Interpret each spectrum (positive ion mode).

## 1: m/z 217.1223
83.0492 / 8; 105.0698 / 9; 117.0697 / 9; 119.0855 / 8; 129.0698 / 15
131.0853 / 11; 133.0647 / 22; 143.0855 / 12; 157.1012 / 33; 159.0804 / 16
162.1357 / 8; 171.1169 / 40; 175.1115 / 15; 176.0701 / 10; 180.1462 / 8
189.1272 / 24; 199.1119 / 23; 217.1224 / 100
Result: Ion formula C14H17O2+; adduct and structure open. (p = 1.00). RT 218 s.
Assigned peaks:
m/z 83.0492 C5H7O+
m/z 105.0698 C8H9+
m/z 117.0697 C9H9+
m/z 119.0855 C9H11+
m/z 129.0698 C10H9+
m/z 131.0853 C10H11+
m/z 133.0647 C9H9O+
m/z 143.0855 C11H11+
m/z 157.1012 C12H13+
m/z 159.0804 C11H11O+
m/z 171.1169 C13H15+
m/z 175.1115 C12H15O+
m/z 189.1272 C13H17O+
m/z 199.1119 C14H15O+
m/z 217.1224 precursor

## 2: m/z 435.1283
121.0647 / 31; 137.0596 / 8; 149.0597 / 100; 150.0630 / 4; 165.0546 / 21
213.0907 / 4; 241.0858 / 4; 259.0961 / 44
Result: Ion C21H23O10+, likely [M+H]+ of C21H22O10; structure open. (p = 0.96). RT 218 s.
Possible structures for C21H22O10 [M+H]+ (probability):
CC(C(=O)c1ccc(OC2OC(C(=O)O)C(O)C(O)C2O)cc1O)c1ccc(O)cc1 (23%)
something else (77%)
Assigned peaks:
m/z 121.0647 C8H9O+
m/z 137.0596 C8H9O2+
m/z 149.0597 C9H9O2+
m/z 165.0546 C9H9O3+
m/z 213.0907 C14H13O2+
m/z 241.0858 C15H13O3+
m/z 259.0961 C15H15O4+

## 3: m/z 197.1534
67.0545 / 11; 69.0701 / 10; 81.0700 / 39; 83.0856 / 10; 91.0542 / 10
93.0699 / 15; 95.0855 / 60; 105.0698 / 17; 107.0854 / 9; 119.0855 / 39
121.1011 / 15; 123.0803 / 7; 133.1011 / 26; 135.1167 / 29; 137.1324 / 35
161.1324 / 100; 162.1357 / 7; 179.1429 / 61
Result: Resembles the [M+H-H2O]+ spectrum of 10-Hydroxydecanoic acid (O=C(O)CCCCCCCCCO, m/z 171.1380); the precursor differs by +C2H2. 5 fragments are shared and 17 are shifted. Ion formula C12H21O2+. Probably C2H2 more (two carbons and a double bond); the site is not known. The scaffold is a hypothesis. RT 218 s.
Assigned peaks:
m/z 67.0545 C5H7+
m/z 69.0701 C5H9+
m/z 81.0700 C6H9+
m/z 83.0856 C6H11+
m/z 91.0542 C7H7+
m/z 93.0699 C7H9+
m/z 95.0855 C7H11+
m/z 105.0698 C8H9+
m/z 107.0854 C8H11+
m/z 119.0855 C9H11+
m/z 121.1011 C9H13+
m/z 123.0803 C8H11O+
m/z 133.1011 C10H13+
m/z 135.1167 C10H15+
m/z 137.1324 C10H17+
m/z 161.1324 C12H17+
m/z 179.1429 C12H19O+

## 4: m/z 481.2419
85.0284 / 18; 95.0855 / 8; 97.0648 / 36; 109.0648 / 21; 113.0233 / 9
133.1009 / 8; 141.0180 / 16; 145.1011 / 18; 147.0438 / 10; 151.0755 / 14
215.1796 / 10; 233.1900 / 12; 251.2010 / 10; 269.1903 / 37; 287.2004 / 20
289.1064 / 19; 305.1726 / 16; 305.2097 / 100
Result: Ion C25H37O9+, likely [M+H]+ of C25H36O9; structure open. (p = 0.96). RT 220 s.
Assigned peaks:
m/z 85.0284 C4H5O2+
m/z 95.0855 C7H11+
m/z 97.0648 C6H9O+
m/z 109.0648 C7H9O+
m/z 113.0233 C5H5O3+
m/z 133.1009 C10H13+
m/z 141.0180 C6H5O4+
m/z 145.1011 C11H13+
m/z 147.0438 C9H7O2+
m/z 151.0755 C9H11O2+
m/z 215.1796 C16H23+
m/z 233.1900 C16H25O+
m/z 251.2010 C16H27O2+
m/z 269.1903 C19H25O+
m/z 287.2004 C19H27O2+
m/z 289.1064 C16H17O5+
m/z 305.2097 C19H29O3+

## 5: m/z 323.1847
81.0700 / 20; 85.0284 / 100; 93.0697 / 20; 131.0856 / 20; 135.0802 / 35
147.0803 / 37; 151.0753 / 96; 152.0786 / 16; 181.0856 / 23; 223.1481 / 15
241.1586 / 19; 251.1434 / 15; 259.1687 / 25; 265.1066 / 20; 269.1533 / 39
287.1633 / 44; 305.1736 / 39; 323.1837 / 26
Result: Ion C18H27O5+, likely [M+H]+ of C18H26O5; structure open. (p = 0.84). RT 220 s.
Assigned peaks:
m/z 81.0700 C6H9+
m/z 85.0284 C4H5O2+
m/z 93.0697 C7H9+
m/z 131.0856 C10H11+
m/z 135.0802 C9H11O+
m/z 147.0803 C10H11O+
m/z 151.0753 C9H11O2+
m/z 181.0856 C10H13O3+
m/z 223.1481 C17H19+
m/z 241.1586 C17H21O+
m/z 251.1434 C18H19O+
m/z 259.1687 C17H23O2+
m/z 265.1066 C14H17O5+
m/z 269.1533 C18H21O2+
m/z 287.1633 C18H23O3+
m/z 305.1736 C18H25O4+
m/z 323.1837 precursor

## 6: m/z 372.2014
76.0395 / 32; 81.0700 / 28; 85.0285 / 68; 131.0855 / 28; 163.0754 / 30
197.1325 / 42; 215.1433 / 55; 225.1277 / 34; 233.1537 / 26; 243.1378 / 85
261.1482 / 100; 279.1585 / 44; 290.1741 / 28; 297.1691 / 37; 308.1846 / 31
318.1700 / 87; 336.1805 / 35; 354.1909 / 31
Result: Ion C18H30NO7+, likely [M+H]+ of C18H29NO7; structure open. (p = 0.82). RT 222 s.
Assigned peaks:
m/z 76.0395 C2H6NO2+
m/z 81.0700 C6H9+
m/z 85.0285 C4H5O2+
m/z 131.0855 C10H11+
m/z 163.0754 C10H11O2+
m/z 197.1325 C15H17+
m/z 215.1433 C15H19O+
m/z 225.1277 C16H17O+
m/z 233.1537 C15H21O2+
m/z 243.1378 C16H19O2+
m/z 261.1482 C16H21O3+
m/z 279.1585 C16H23O4+
m/z 290.1741 C17H24NO3+
m/z 297.1691 C16H25O5+
m/z 308.1846 C17H26NO4+
m/z 318.1700 C18H24NO4+
m/z 336.1805 C18H26NO5+
m/z 354.1909 C18H28NO6+

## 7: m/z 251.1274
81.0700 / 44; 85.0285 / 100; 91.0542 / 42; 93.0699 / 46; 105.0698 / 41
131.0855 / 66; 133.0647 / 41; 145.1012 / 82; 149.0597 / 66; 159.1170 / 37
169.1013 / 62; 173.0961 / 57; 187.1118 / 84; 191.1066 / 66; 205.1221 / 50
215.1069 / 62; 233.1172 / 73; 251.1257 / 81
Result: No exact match. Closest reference: Burrodin, C=C1C(=O)OC2CC(C)C3C(O)CC(=O)C3(C)CC12 ([M+H]+ 265.1434), shifted by -14.0157 (-CH2). (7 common, 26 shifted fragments) That gives C14H18O4 ([M+H]+). The scaffold is a hypothesis. RT 223 s.
Assigned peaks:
m/z 81.0700 C6H9+
m/z 91.0542 C7H7+
m/z 93.0699 C7H9+
m/z 105.0698 C8H9+
m/z 131.0855 C10H11+
m/z 145.1012 C11H13+
m/z 159.1170 C12H15+
m/z 169.1013 C13H13+
m/z 173.0961 C12H13O+
m/z 187.1118 C13H15O+
m/z 191.1066 C12H15O2+
m/z 205.1221 C13H17O2+
m/z 215.1069 C14H15O2+
m/z 233.1172 C14H17O3+
m/z 251.1257 precursor

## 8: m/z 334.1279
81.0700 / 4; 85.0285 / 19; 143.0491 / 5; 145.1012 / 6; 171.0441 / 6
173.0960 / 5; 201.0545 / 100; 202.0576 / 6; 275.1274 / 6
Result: Ion formula C17H20NO6+; adduct and structure open. (p = 0.98). RT 232 s.
Assigned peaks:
m/z 81.0700 C6H9+
m/z 85.0285 C4H5O2+
m/z 143.0491 C10H7O+
m/z 145.1012 C11H13+
m/z 171.0441 C11H7O2+
m/z 173.0960 C12H13O+
m/z 201.0545 C12H9O3+
m/z 275.1274 C16H19O4+

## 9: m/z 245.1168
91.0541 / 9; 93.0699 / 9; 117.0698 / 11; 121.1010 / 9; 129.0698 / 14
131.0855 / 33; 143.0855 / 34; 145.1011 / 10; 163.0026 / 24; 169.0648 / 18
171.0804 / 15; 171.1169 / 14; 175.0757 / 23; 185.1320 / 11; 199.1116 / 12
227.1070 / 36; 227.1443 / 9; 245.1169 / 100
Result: Ion formula C15H17O3+; adduct and structure open. (p = 1.00). RT 234 s.
Assigned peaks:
m/z 91.0541 C7H7+
m/z 93.0699 C7H9+
m/z 117.0698 C9H9+
m/z 121.1010 C9H13+
m/z 129.0698 C10H9+
m/z 131.0855 C10H11+
m/z 143.0855 C11H11+
m/z 145.1011 C11H13+
m/z 169.0648 C12H9O+
m/z 171.0804 C12H11O+
m/z 171.1169 C13H15+
m/z 175.0757 C11H11O2+
m/z 199.1116 C14H15O+
m/z 227.1070 C15H15O2+
m/z 245.1169 precursor

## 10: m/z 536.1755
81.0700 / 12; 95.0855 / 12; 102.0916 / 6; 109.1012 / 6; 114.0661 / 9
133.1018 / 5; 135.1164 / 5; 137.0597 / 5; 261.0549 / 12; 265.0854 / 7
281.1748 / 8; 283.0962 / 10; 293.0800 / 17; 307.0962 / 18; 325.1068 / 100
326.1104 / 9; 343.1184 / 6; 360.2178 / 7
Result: Ion C25H30NO12+, likely [M+NH4]+ of C25H26O12; structure open. (p = 0.99). RT 235 s.
Assigned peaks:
m/z 81.0700 C6H9+
m/z 95.0855 C7H11+
m/z 109.1012 C8H13+
m/z 133.1018 C10H13+
m/z 135.1164 C10H15+
m/z 137.0597 C8H9O2+
m/z 261.0549 C17H9O3+
m/z 265.0854 C17H13O3+
m/z 281.1748 C16H25O4+
m/z 283.0962 C17H15O4+
m/z 293.0800 C18H13O4+
m/z 307.0962 C19H15O4+
m/z 325.1068 C19H17O5+
m/z 343.1184 C19H19O6+

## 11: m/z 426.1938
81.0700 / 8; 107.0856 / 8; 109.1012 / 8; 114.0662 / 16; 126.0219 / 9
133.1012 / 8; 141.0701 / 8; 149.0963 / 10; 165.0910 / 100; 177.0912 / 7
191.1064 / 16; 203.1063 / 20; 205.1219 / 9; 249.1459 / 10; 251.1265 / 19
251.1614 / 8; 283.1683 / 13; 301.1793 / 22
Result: Ion formula C21H32NO6S+; adduct and structure open. (p = 0.90). RT 236 s.
Assigned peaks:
m/z 81.0700 C6H9+
m/z 107.0856 C8H11+
m/z 109.1012 C8H13+
m/z 126.0219 C2H8NO3S+
m/z 133.1012 C10H13+
m/z 141.0701 C11H9+
m/z 149.0963 C10H13O+
m/z 165.0910 C10H13O2+
m/z 177.0912 C11H13O2+
m/z 191.1064 C12H15O2+
m/z 203.1063 C13H15O2+
m/z 205.1219 C13H17O2+
m/z 251.1265 C14H19O4+
m/z 283.1683 C19H23O2+
m/z 301.1793 C19H25O3+

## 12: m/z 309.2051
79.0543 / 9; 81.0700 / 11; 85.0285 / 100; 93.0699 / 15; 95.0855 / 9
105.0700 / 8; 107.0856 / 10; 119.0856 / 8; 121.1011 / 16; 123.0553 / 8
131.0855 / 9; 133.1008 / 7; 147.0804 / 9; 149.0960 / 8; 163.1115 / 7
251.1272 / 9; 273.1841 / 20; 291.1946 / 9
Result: Ion formula C18H29O4+; adduct and structure open. (p = 0.98). RT 240 s.
Assigned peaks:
m/z 79.0543 C6H7+
m/z 81.0700 C6H9+
m/z 85.0285 C4H5O2+
m/z 93.0699 C7H9+
m/z 95.0855 C7H11+
m/z 105.0700 C8H9+
m/z 107.0856 C8H11+
m/z 119.0856 C9H11+
m/z 121.1011 C9H13+
m/z 131.0855 C10H11+
m/z 133.1008 C10H13+
m/z 147.0804 C10H11O+
m/z 149.0960 C10H13O+
m/z 163.1115 C11H15O+
m/z 251.1272 C14H19O4+
m/z 273.1841 C18H25O2+
m/z 291.1946 C18H27O3+

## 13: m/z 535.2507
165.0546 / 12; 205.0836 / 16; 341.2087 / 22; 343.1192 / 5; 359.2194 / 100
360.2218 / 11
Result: Ion C26H40NaO10+, likely [M+Na]+ of C26H40O10; structure open. (p = 0.97). RT 240 s.
Assigned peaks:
m/z 165.0546 C9H9O3+
m/z 205.0836 C10H14NaO3+
m/z 341.2087 C20H30NaO3+
m/z 359.2194 C20H32NaO4+

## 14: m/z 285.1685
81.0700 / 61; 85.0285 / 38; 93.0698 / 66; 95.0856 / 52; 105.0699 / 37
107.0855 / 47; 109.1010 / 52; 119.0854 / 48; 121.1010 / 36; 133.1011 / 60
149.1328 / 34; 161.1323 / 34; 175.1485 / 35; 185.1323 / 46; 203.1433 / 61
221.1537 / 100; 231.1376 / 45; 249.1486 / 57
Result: Best ion formula, uncertain: C15H25O5+. (p = 0.78). RT 243 s.
Assigned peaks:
m/z 81.0700 C6H9+
m/z 85.0285 C4H5O2+
m/z 93.0698 C7H9+
m/z 95.0856 C7H11+
m/z 105.0699 C8H9+
m/z 107.0855 C8H11+
m/z 109.1010 C8H13+
m/z 119.0854 C9H11+
m/z 121.1010 C9H13+
m/z 133.1011 C10H13+
m/z 149.1328 C11H17+
m/z 161.1323 C12H17+
m/z 175.1485 C13H19+
m/z 185.1323 C14H17+
m/z 203.1433 C14H19O+
m/z 221.1537 C14H21O2+
m/z 231.1376 C15H19O2+
m/z 249.1486 C15H21O3+

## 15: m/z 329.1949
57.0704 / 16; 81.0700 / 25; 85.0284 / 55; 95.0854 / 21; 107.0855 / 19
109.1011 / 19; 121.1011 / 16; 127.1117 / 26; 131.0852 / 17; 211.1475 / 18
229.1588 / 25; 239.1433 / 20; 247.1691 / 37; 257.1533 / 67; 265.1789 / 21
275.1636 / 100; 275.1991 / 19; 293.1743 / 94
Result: Best ion formula, uncertain: C17H29O6+. (p = 0.77). RT 244 s.
Assigned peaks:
m/z 57.0704 C4H9+
m/z 81.0700 C6H9+
m/z 85.0284 C4H5O2+
m/z 95.0854 C7H11+
m/z 107.0855 C8H11+
m/z 109.1011 C8H13+
m/z 121.1011 C9H13+
m/z 127.1117 C8H15O+
m/z 131.0852 C10H11+
m/z 211.1475 C16H19+
m/z 229.1588 C16H21O+
m/z 239.1433 C17H19O+
m/z 247.1691 C16H23O2+
m/z 257.1533 C17H21O2+
m/z 265.1789 C16H25O3+
m/z 275.1636 C17H23O3+
m/z 293.1743 C17H25O4+

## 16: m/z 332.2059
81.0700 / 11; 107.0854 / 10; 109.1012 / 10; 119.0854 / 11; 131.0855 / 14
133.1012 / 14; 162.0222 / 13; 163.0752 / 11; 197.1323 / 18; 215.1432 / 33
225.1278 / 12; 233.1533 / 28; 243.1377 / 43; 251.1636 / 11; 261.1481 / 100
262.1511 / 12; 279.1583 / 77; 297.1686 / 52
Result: Ion C16H30NO6+, likely [M+NH4]+ of C16H26O6; structure open. (p = 0.99). RT 245 s.
Assigned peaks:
m/z 81.0700 C6H9+
m/z 107.0854 C8H11+
m/z 109.1012 C8H13+
m/z 119.0854 C9H11+
m/z 131.0855 C10H11+
m/z 133.1012 C10H13+
m/z 163.0752 C10H11O2+
m/z 197.1323 C15H17+
m/z 215.1432 C15H19O+
m/z 233.1533 C15H21O2+
m/z 243.1377 C16H19O2+
m/z 251.1636 C15H23O3+
m/z 261.1481 C16H21O3+
m/z 279.1583 C16H23O4+
m/z 297.1686 C16H25O5+

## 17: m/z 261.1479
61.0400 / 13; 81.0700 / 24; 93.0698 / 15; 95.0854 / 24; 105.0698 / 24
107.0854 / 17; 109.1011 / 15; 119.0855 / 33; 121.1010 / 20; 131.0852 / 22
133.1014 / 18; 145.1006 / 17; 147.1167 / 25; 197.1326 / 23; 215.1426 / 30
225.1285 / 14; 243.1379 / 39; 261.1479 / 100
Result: Ion formula C16H21O3+; adduct and structure open. (p = 1.00) Co-elutes with scan 16, which gives this ion as a fragment: possibly formed in the source. RT 245 s.
Assigned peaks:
m/z 81.0700 C6H9+
m/z 93.0698 C7H9+
m/z 95.0854 C7H11+
m/z 105.0698 C8H9+
m/z 107.0854 C8H11+
m/z 109.1011 C8H13+
m/z 119.0855 C9H11+
m/z 121.1010 C9H13+
m/z 131.0852 C10H11+
m/z 133.1014 C10H13+
m/z 145.1006 C11H13+
m/z 147.1167 C11H15+
m/z 197.1326 C15H17+
m/z 215.1426 C15H19O+
m/z 225.1285 C16H17O+
m/z 243.1379 C16H19O2+
m/z 261.1479 precursor

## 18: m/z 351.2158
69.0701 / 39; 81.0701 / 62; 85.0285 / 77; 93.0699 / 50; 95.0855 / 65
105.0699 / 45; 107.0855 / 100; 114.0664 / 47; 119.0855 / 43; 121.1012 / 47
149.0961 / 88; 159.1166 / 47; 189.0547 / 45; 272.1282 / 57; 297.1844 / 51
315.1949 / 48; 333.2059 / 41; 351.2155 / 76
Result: Ion C20H31O5+, likely [M+H]+ of C20H30O5; structure open. (p = 0.84). RT 249 s.
Assigned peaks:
m/z 69.0701 C5H9+
m/z 81.0701 C6H9+
m/z 85.0285 C4H5O2+
m/z 93.0699 C7H9+
m/z 95.0855 C7H11+
m/z 105.0699 C8H9+
m/z 107.0855 C8H11+
m/z 119.0855 C9H11+
m/z 121.1012 C9H13+
m/z 149.0961 C10H13O+
m/z 159.1166 C12H15+
m/z 189.0547 C11H9O3+
m/z 297.1844 C20H25O2+
m/z 315.1949 C20H27O3+
m/z 333.2059 C20H29O4+
m/z 351.2155 precursor

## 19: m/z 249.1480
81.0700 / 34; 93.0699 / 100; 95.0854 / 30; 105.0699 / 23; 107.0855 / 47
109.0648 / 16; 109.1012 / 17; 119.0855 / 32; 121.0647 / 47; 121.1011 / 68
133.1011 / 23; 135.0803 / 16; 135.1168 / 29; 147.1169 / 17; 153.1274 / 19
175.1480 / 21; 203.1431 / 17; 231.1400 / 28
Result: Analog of 7alpha-Hydroxydehydrocostus lactone (C=C1CCC2(O)C(=C)C(=O)OC2C2C(=C)CCC12); mass difference +2.0157, +H2. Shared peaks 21, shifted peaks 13. Formula C15H20O3, [M+H]+. Treat the relationship as a lead only. RT 249 s.
Assigned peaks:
m/z 81.0700 C6H9+
m/z 93.0699 C7H9+
m/z 95.0854 C7H11+
m/z 105.0699 C8H9+
m/z 107.0855 C8H11+
m/z 109.0648 C7H9O+
m/z 109.1012 C8H13+
m/z 119.0855 C9H11+
m/z 121.0647 C8H9O+
m/z 121.1011 C9H13+
m/z 133.1011 C10H13+
m/z 135.0803 C9H11O+
m/z 135.1168 C10H15+
m/z 147.1169 C11H15+
m/z 175.1480 C13H19+
m/z 203.1431 C14H19O+

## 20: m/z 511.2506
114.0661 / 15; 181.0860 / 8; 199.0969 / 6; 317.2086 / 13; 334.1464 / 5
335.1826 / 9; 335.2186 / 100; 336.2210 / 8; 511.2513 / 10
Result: Ion C24H40NaO10+, likely [M+Na]+ of C24H40O10; structure open. (p = 0.94). RT 251 s.
Assigned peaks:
m/z 181.0860 C10H13O3+
m/z 199.0969 C10H15O4+
m/z 317.2086 C18H30NaO3+
m/z 335.1826 C17H28NaO5+
m/z 335.2186 C18H32NaO4+
m/z 511.2513 precursor

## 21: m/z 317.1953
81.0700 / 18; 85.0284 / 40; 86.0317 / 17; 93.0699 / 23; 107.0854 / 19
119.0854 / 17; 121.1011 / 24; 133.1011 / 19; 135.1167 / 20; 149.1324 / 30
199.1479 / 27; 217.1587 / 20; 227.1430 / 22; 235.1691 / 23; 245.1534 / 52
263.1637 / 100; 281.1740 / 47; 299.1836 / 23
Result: Ion C16H29O6+, likely [M+H]+ of C16H28O6; structure open. (p = 0.99). RT 252 s.
Assigned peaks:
m/z 81.0700 C6H9+
m/z 85.0284 C4H5O2+
m/z 93.0699 C7H9+
m/z 107.0854 C8H11+
m/z 119.0854 C9H11+
m/z 121.1011 C9H13+
m/z 133.1011 C10H13+
m/z 135.1167 C10H15+
m/z 149.1324 C11H17+
m/z 199.1479 C15H19+
m/z 217.1587 C15H21O+
m/z 227.1430 C16H19O+
m/z 235.1691 C15H23O2+
m/z 245.1534 C16H21O2+
m/z 263.1637 C16H23O3+
m/z 281.1740 C16H25O4+
m/z 299.1836 C16H27O5+

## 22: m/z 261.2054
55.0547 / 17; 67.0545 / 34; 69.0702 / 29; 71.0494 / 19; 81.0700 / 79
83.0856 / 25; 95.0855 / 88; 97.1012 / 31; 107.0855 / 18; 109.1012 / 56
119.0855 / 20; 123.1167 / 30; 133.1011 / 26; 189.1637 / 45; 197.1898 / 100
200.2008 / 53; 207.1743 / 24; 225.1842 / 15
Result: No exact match. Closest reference: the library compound, CC1CCC2(CO)C(C(=O)O)=CCCC2C1(C)CCC(CO)CCO ([M+H-H2O]+ 337.2373), shifted by -76.0313 (-C6H4). (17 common, 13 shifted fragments) That gives C14H29O4+. The link is tentative. RT 253 s.
Assigned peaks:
m/z 55.0547 C4H7+
m/z 67.0545 C5H7+
m/z 69.0702 C5H9+
m/z 81.0700 C6H9+
m/z 83.0856 C6H11+
m/z 95.0855 C7H11+
m/z 97.1012 C7H13+
m/z 107.0855 C8H11+
m/z 109.1012 C8H13+
m/z 119.0855 C9H11+
m/z 123.1167 C9H15+
m/z 133.1011 C10H13+
m/z 189.1637 C14H21+
m/z 197.1898 C13H25O+
m/z 207.1743 C14H23O+
m/z 225.1842 C14H25O2+

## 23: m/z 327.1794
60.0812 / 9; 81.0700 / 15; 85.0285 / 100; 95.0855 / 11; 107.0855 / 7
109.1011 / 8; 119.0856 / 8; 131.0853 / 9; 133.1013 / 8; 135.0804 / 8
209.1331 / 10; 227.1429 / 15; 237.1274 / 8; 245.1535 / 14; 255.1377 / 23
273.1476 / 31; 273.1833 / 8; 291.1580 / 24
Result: Ion formula C17H27O6+; adduct and structure open. (p = 0.91). RT 254 s.
Assigned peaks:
m/z 81.0700 C6H9+
m/z 85.0285 C4H5O2+
m/z 95.0855 C7H11+
m/z 107.0855 C8H11+
m/z 109.1011 C8H13+
m/z 119.0856 C9H11+
m/z 131.0853 C10H11+
m/z 133.1013 C10H13+
m/z 135.0804 C9H11O+
m/z 209.1331 C16H17+
m/z 227.1429 C16H19O+
m/z 237.1274 C17H17O+
m/z 245.1535 C16H21O2+
m/z 255.1377 C17H19O2+
m/z 273.1476 C17H21O3+
m/z 291.1580 C17H23O4+

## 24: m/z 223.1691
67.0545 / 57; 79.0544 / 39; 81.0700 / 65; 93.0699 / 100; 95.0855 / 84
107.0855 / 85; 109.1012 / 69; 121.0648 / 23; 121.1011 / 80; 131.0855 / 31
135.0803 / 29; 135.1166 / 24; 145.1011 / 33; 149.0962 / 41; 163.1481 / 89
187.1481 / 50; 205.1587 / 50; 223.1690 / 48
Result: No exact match. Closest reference: 5-hydroxyculmorin, CC1(C)C(O)CCC2(C)C3C(O)CC2(C)C(O)C31 ([M+H-H2O]+ 237.1849), shifted by -14.0157 (-CH2). 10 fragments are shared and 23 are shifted. That gives C14H23O2+. Treat the relationship as a lead only. RT 256 s.
Assigned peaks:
m/z 67.0545 C5H7+
m/z 79.0544 C6H7+
m/z 81.0700 C6H9+
m/z 93.0699 C7H9+
m/z 95.0855 C7H11+
m/z 107.0855 C8H11+
m/z 109.1012 C8H13+
m/z 121.0648 C8H9O+
m/z 121.1011 C9H13+
m/z 135.0803 C9H11O+
m/z 135.1166 C10H15+
m/z 145.1011 C11H13+
m/z 149.0962 C10H13O+
m/z 163.1481 C12H19+
m/z 187.1481 C14H19+
m/z 205.1587 C14H21O+
m/z 223.1690 precursor

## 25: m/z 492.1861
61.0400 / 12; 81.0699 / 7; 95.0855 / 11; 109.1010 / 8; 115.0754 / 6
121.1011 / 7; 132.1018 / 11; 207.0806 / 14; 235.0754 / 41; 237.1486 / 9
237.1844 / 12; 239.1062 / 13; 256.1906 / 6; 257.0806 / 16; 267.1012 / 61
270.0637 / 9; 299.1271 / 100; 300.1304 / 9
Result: Ion C24H30NO10+, likely [M+NH4]+ of C24H26O10; structure open. (p = 0.98). RT 259 s.
Assigned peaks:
m/z 81.0699 C6H9+
m/z 95.0855 C7H11+
m/z 109.1010 C8H13+
m/z 115.0754 C6H11O2+
m/z 121.1011 C9H13+
m/z 207.0806 C15H11O+
m/z 235.0754 C16H11O2+
m/z 237.1486 C14H21O3+
m/z 237.1844 C15H25O2+
m/z 239.1062 C16H15O2+
m/z 257.0806 C15H13O4+
m/z 267.1012 C17H15O3+
m/z 299.1271 C18H19O4+

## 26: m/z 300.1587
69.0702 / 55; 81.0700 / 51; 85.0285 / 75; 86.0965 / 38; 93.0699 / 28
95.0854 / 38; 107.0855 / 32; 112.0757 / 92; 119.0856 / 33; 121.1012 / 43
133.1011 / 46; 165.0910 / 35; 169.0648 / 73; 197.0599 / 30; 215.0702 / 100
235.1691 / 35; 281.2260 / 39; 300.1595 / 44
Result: Ion C18H22NO3+, likely [M+H]+ of C18H21NO3; structure open. (p = 0.91). RT 259 s.
Possible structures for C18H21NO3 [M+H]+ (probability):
O=C(C=CC=CC=Cc1ccc(O)c(O)c1)N1CCCCC1 (44%)
O=C(CC=CC=Cc1ccc2c(c1)OCO2)N1CCCCC1 (3%)
something else (53%)
Assigned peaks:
m/z 69.0702 C5H9+
m/z 81.0700 C6H9+
m/z 85.0285 C4H5O2+
m/z 86.0965 C5H12N+
m/z 93.0699 C7H9+
m/z 95.0854 C7H11+
m/z 107.0855 C8H11+
m/z 112.0757 C6H10NO+
m/z 119.0856 C9H11+
m/z 121.1012 C9H13+
m/z 133.1011 C10H13+
m/z 165.0910 C10H13O2+
m/z 169.0648 C12H9O+
m/z 197.0599 C13H9O2+
m/z 215.0702 C13H11O3+
m/z 300.1595 precursor

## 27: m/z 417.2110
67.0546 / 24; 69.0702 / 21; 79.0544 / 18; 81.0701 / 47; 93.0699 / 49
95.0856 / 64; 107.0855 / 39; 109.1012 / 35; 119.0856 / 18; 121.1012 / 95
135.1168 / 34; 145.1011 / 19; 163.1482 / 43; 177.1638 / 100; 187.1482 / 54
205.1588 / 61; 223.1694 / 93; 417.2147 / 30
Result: Best ion formula, uncertain: C20H33O9+. (p = 0.63). RT 260 s.
Assigned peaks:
m/z 67.0546 C5H7+
m/z 69.0702 C5H9+
m/z 79.0544 C6H7+
m/z 81.0701 C6H9+
m/z 93.0699 C7H9+
m/z 95.0856 C7H11+
m/z 107.0855 C8H11+
m/z 109.1012 C8H13+
m/z 119.0856 C9H11+
m/z 121.1012 C9H13+
m/z 135.1168 C10H15+
m/z 145.1011 C11H13+
m/z 163.1482 C12H19+
m/z 177.1638 C13H21+
m/z 187.1482 C14H19+
m/z 205.1588 C14H21O+
m/z 223.1694 C14H23O2+
m/z 417.2147 precursor

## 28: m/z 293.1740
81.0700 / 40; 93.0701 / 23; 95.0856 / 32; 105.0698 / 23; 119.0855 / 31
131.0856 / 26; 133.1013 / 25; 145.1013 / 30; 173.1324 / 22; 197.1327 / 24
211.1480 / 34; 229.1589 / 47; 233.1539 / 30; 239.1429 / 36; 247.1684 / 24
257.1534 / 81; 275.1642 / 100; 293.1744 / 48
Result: Ion formula C17H25O4+; adduct and structure open. (p = 1.00). RT 262 s.
Assigned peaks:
m/z 81.0700 C6H9+
m/z 93.0701 C7H9+
m/z 95.0856 C7H11+
m/z 105.0698 C8H9+
m/z 119.0855 C9H11+
m/z 131.0856 C10H11+
m/z 133.1013 C10H13+
m/z 145.1013 C11H13+
m/z 173.1324 C13H17+
m/z 197.1327 C15H17+
m/z 211.1480 C16H19+
m/z 229.1589 C16H21O+
m/z 233.1539 C15H21O2+
m/z 239.1429 C17H19O+
m/z 247.1684 C16H23O2+
m/z 257.1534 C17H21O2+
m/z 275.1642 C17H23O3+
m/z 293.1744 precursor

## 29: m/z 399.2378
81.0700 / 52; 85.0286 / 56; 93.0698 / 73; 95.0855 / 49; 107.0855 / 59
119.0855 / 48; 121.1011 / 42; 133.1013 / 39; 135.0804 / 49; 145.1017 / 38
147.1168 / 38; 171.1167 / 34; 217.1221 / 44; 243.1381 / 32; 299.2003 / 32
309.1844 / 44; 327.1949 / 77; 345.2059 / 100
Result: Ion C21H35O7+, likely [M+H]+ of C21H34O7; structure open. (p = 0.77). RT 263 s.
Assigned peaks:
m/z 81.0700 C6H9+
m/z 85.0286 C4H5O2+
m/z 93.0698 C7H9+
m/z 95.0855 C7H11+
m/z 107.0855 C8H11+
m/z 119.0855 C9H11+
m/z 121.1011 C9H13+
m/z 133.1013 C10H13+
m/z 135.0804 C9H11O+
m/z 145.1017 C11H13+
m/z 147.1168 C11H15+
m/z 171.1167 C13H15+
m/z 217.1221 C14H17O2+
m/z 299.2003 C20H27O2+
m/z 309.1844 C21H25O2+
m/z 327.1949 C21H27O3+
m/z 345.2059 C21H29O4+

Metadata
Sample origin: Homo sapiens
Instrument: Q Exactive
Study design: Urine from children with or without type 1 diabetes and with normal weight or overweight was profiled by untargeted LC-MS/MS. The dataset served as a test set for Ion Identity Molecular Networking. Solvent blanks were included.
Material: urine
Method: C18 RP-UHPLC, positive mode, Q Exactive
Data set: IIN - Seed Urine Data
